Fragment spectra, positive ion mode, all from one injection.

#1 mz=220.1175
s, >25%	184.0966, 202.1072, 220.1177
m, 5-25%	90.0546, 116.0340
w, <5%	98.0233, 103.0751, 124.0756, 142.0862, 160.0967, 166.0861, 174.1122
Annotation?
pantothenic acid, C9H17NO5, [M+H]+, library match (level 2). SMILES CC(C)(CO)C(O)C(=O)NCCC(=O)O. Elutes at 2.7 min.
Annotated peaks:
  220.1177 = C9H18NO5+ precursor
  202.1072 = C9H16NO4+ (loss of H2O)
  184.0966 = C9H14NO3+ (loss of 2 H2O)
  174.1122 = C8H16NO3+ (loss of CH2O2)
  160.0967 = C7H14NO3+ (*CNC(=O)C(O)C(C)(C)CO)
  142.0862 = C7H12NO2+ (loss of C2H6O3)
  124.0756 = C7H10NO+ (loss of C2H8O4)
  116.0340 = C4H6NO3+ (*C(=O)NCCC(=O)O)
  103.0751 = C5H11O2+ (*C(O)C(C)(C)CO)
  98.0233 = C4H4NO2+
  90.0546 = C3H8NO2+

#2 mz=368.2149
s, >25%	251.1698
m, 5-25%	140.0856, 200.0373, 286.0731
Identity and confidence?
No confident match or formula. Elutes at 3.4 min.

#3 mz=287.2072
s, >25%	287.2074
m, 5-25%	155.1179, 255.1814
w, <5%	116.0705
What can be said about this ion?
Formula only (level 4): C13H26N4O3, [M+H]+. Elutes at 3.8 min.
Annotated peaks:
  287.2074 = C13H27N4O3+ precursor
  255.1814 = C12H23N4O2+ (loss of CH4O)
  155.1179 = C8H15N2O+
  116.0705 = C5H10NO2+

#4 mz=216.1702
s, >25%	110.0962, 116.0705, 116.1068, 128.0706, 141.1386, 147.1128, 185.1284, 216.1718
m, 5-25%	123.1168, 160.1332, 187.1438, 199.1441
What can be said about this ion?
C10H22N3O2+; most likely C10H21N3O2 as [M+H]+. No structure assigned. Likely class: Carboxylic acids and derivatives. (p = 0.79). Elutes at 3.9 min.
Annotated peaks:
  216.1718 = C10H22N3O2+ precursor
  199.1441 = C10H19N2O2+ (loss of NH3)
  187.1438 = C9H19N2O2+ (loss of CH3N)
  185.1284 = C9H17N2O2+ (loss of CH5N)
  160.1332 = C8H18NO2+ (loss of C2H4N2)
  147.1128 = C6H15N2O2+ (loss of C4H7N)
  141.1386 = C8H17N2+ (loss of C2H5NO2)
  128.0706 = C6H10NO2+ (loss of C4H12N2)
  123.1168 = C9H15+ (loss of CH7N3O2)
  116.1068 = C6H14NO+
  116.0705 = C5H10NO2+
  110.0962 = C7H12N+

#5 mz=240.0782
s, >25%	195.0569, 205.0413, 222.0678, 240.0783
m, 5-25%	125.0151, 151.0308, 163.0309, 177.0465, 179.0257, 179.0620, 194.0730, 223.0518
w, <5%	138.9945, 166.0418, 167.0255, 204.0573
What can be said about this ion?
C12H15ClNO2+; most likely C12H14ClNO2 as [M+H]+. No structure assigned. Likely class: Benzene and substituted derivatives. (p = 1.00). Elutes at 4.2 min.
Structure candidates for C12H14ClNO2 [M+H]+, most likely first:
  0.51 Hydroxynorketamine, NC1(c2ccccc2Cl)CCCC(O)C1=O
  0.05 2-amino-2-(2-chlorophenyl)-5-hydroxycyclohexan-1-one, NC1(c2ccccc2Cl)CCC(O)CC1=O
  0.44 other
Annotated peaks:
  240.0783 = C12H15ClNO2+ precursor
  223.0518 = C12H12ClO2+ (loss of NH3)
  222.0678 = C12H13ClNO+ (loss of H2O)
  205.0413 = C12H10ClO+ (loss of H2O + NH3)
  204.0573 = C12H11ClN+ (loss of 2 H2O)
  195.0569 = C11H12ClO+ (loss of CH3NO)
  194.0730 = C11H13ClN+ (loss of CH2O2)
  179.0620 = C11H12Cl+ (loss of CH3NO2)
  179.0257 = C10H8ClO+ (loss of C2H7NO)
  177.0465 = C11H10Cl+ (loss of CH5NO2)
  167.0255 = C9H8ClO+ (loss of C3H7NO)
  166.0418 = C9H9ClN+ (loss of C3H6O2)
  163.0309 = C10H8Cl+ (loss of C2H7NO2)
  151.0308 = C9H8Cl+ (loss of C3H7NO2)
  138.9945 = C7H4ClO+
  125.0151 = C7H6Cl+

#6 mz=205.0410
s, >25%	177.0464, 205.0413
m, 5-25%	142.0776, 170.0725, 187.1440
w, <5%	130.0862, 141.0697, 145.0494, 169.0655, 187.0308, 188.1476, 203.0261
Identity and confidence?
Ion formula C12H10ClO+; adduct and structure open. (p = 0.99). Elutes at 4.2 min.
Structure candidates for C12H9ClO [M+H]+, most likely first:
  0.06 Clc1ccccc1C=Cc1ccco1 (in silico)
  0.05 2-[(E)-2-(4-chlorophenyl)ethenyl]furan, Clc1ccc(C=Cc2ccco2)cc1
  0.89 other
Annotated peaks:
  205.0413 = C12H10ClO+ precursor
  187.0308 = C12H8Cl+ (loss of H2O)
  177.0464 = C11H10Cl+ (loss of CO)
  170.0725 = C12H10O+•
  169.0655 = C12H9O+ (loss of HCl)
  142.0776 = C11H10+•
  141.0697 = C11H9+ (loss of CHClO)

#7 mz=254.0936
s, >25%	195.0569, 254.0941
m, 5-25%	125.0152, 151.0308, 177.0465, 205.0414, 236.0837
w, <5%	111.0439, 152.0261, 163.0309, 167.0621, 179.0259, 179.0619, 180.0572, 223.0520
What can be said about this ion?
C13H17ClNO2+; most likely C13H16ClNO2 as [M+H]+. No structure assigned. Likely class: Benzene and substituted derivatives. (p = 0.99). Elutes at 4.3 min.
Structure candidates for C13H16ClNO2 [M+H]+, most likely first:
  0.38 Cyclohexanone, 2-(2-chlorophenyl)-6-hydroxy-2-(methylamino), CNC1(c2ccccc2Cl)CCCC(O)C1=O
  0.11 CNC1(c2ccccc2Cl)CCC(O)CC1=O
  0.06 4-Hydroxyketamine, CNC1(c2ccccc2Cl)CC(O)CCC1=O
  0.45 other
Annotated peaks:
  254.0941 = C13H17ClNO2+ precursor
  236.0837 = C13H15ClNO+ (loss of H2O)
  223.0520 = C12H12ClO2+ (loss of CH5N)
  205.0414 = C12H10ClO+ (loss of CH7NO)
  195.0569 = C11H12ClO+ (loss of C2H5NO)
  180.0572 = C10H11ClN+ (loss of C3H6O2)
  179.0619 = C11H12Cl+ (loss of C2H5NO2)
  179.0259 = C10H8ClO+ (loss of C3H9NO)
  177.0465 = C11H10Cl+ (loss of C2H7NO2)
  167.0621 = C10H12Cl+ (loss of C3H5NO2)
  163.0309 = C10H8Cl+ (loss of C3H9NO2)
  152.0261 = C8H7ClN+
  151.0308 = C9H8Cl+
  125.0152 = C7H6Cl+
  111.0439 = C6H7O2+

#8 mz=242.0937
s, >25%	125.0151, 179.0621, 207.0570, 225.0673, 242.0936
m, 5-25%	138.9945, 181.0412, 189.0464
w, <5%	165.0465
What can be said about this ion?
C12H17ClNO2+; most likely C12H13ClO2 as [M+NH4]+. No structure assigned. (p = 0.99). Elutes at 4.4 min.
Structure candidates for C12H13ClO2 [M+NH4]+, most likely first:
  0.18 2-(2-chlorophenyl)-2-hydroxycyclohexan-1-one, O=C1CCCCC1(O)c1ccccc1Cl
  0.82 other
Annotated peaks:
  242.0936 = C12H17ClNO2+ precursor
  225.0673 = C12H14ClO2+ (loss of NH3)
  207.0570 = C12H12ClO+ (loss of H2O + NH3)
  189.0464 = C12H10Cl+ (loss of 2 H2O + NH3)
  181.0412 = C10H10ClO+ (loss of C2H7NO)
  179.0621 = C11H12Cl+ (loss of CH5NO2)
  165.0465 = C10H10Cl+ (loss of C2H7NO2)
  138.9945 = C7H4ClO+
  125.0151 = C7H6Cl+

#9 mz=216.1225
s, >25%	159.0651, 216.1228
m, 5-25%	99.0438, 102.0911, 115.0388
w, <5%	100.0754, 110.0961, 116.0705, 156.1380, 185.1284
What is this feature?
Ion formula C10H18NO4+; adduct and structure open. (p = 0.99). Elutes at 5.0 min.
Annotated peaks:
  216.1228 = C10H18NO4+ precursor
  159.0651 = C7H11O4+ (loss of C3H7N)
  116.0705 = C5H10NO2+
  115.0388 = C5H7O3+
  110.0961 = C7H12N+
  102.0911 = C5H12NO+
  100.0754 = C5H10NO+
  99.0438 = C5H7O2+

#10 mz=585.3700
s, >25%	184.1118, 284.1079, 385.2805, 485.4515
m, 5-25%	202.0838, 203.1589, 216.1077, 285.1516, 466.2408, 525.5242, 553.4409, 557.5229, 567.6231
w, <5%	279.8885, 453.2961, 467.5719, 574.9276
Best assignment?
No confident match or formula. Elutes at 5.1 min.

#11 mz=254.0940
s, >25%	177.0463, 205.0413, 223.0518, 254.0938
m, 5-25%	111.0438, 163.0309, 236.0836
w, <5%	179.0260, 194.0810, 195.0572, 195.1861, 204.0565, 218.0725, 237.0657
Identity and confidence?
C13H17ClNO2+; most likely C13H16ClNO2 as [M+H]+. No structure assigned. (p = 0.97). Elutes at 5.4 min.
Structure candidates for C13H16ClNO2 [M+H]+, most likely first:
  0.24 Cyclohexanone, 2-(2-chlorophenyl)-6-hydroxy-2-(methylamino), CNC1(c2ccccc2Cl)CCCC(O)C1=O
  0.17 4-Hydroxyketamine, CNC1(c2ccccc2Cl)CC(O)CCC1=O
  0.13 CNC1(c2ccccc2Cl)CCC(O)CC1=O
  0.46 other
Annotated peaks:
  254.0938 = C13H17ClNO2+ precursor
  236.0836 = C13H15ClNO+ (loss of H2O)
  223.0518 = C12H12ClO2+ (loss of CH5N)
  218.0725 = C13H13ClN+ (loss of 2 H2O)
  205.0413 = C12H10ClO+ (loss of CH7NO)
  204.0565 = C12H11ClN+ (loss of CH6O2)
  195.0572 = C11H12ClO+ (loss of C2H5NO)
  179.0260 = C10H8ClO+ (loss of C3H9NO)
  177.0463 = C11H10Cl+ (loss of C2H7NO2)
  163.0309 = C10H8Cl+ (loss of C3H9NO2)
  111.0438 = C6H7O2+

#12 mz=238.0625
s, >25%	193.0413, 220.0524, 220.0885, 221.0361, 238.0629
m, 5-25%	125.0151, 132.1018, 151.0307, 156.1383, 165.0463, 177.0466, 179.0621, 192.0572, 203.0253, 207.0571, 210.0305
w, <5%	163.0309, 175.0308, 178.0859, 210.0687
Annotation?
Ion formula C12H13ClNO2+; adduct and structure open. (p = 0.99). Elutes at 5.5 min.
Annotated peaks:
  238.0629 = C12H13ClNO2+ precursor
  221.0361 = C12H10ClO2+ (loss of NH3)
  220.0524 = C12H11ClNO+ (loss of H2O)
  210.0687 = C11H13ClNO+ (loss of CO)
  210.0305 = C10H9ClNO2+ (loss of C2H4)
  203.0253 = C12H8ClO+ (loss of H2O + NH3)
  193.0413 = C11H10ClO+ (loss of CH3NO)
  192.0572 = C11H11ClN+ (loss of CH2O2)
  179.0621 = C11H12Cl+ (loss of CHNO2)
  178.0859 = C10H12NO2+ (loss of C2HCl)
  177.0466 = C11H10Cl+ (loss of CH3NO2)
  175.0308 = C11H8Cl+ (loss of CH5NO2)
  165.0463 = C10H10Cl+ (loss of C2H3NO2)
  163.0309 = C10H8Cl+ (loss of C2H5NO2)
  151.0307 = C9H8Cl+ (loss of C3H5NO2)
  125.0151 = C7H6Cl+

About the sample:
Organism: Papio anubis
Acquired on: LTQ Orbitrap Velos (Thermo Scientific)
Sample metadata: material: fetal cardiac tissue
Dataset: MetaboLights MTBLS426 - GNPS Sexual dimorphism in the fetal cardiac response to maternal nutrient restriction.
